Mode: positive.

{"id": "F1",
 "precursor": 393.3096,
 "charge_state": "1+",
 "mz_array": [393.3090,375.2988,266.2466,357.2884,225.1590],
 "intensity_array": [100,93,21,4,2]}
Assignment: Composition C23H41N2O3+; not identified further. (p = 0.99). RT 454 s.
Peak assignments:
  393.3090: C23H41N2O3+ (precursor)
  375.2988: C23H39N2O2+ loss of H2O
  357.2884: C23H37N2O+ loss of 2 H2O
  266.2466: C17H32NO+ loss of C6H9NO2

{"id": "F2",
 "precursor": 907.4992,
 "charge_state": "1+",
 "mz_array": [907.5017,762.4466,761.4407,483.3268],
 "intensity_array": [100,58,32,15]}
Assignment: Composition C46H76NaO16+; not identified further. (p = 0.97). RT 612 s.
Peak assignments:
  907.5017: C46H76NaO16+ (precursor)
  762.4466: C40H67NaO12+•
  761.4407: C40H66NaO12+ loss of C6H10O4
  483.3268: C25H48NaO7+

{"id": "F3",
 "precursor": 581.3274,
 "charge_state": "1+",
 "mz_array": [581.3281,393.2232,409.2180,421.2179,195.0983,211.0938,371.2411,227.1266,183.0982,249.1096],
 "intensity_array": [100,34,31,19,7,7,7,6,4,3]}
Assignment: Likely formula C29H50O10 ([M+Na]+, ion C29H50NaO10+). (p = 0.97). RT 530 s.
Peak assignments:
  581.3281: C29H50NaO10+ (precursor)
  421.2179: C21H34NaO7+ loss of C8H16O3
  409.2180: C20H34NaO7+ loss of C9H16O3
  393.2232: C20H34NaO6+ loss of C9H16O4
  371.2411: C20H35O6+
  227.1266: C12H19O4+
  211.0938: C9H16NaO4+
  195.0983: C9H16NaO3+
  183.0982: C8H16NaO3+

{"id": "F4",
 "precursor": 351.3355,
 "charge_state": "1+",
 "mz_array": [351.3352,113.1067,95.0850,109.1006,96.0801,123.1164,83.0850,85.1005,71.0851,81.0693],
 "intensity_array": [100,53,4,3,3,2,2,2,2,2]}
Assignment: Composition C22H43N2O+; not identified further. (p = 0.98). RT 640 s.
Peak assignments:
  351.3352: C22H43N2O+ (precursor)
  123.1164: C9H15+
  113.1067: C6H13N2+
  109.1006: C8H13+
  96.0801: C6H10N+
  95.0850: C7H11+

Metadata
Source given for the study: environmental samples
Mass spectrometer: LTQ Orbitrap Elite
Sample: material: sea spray aerosol on filter
Data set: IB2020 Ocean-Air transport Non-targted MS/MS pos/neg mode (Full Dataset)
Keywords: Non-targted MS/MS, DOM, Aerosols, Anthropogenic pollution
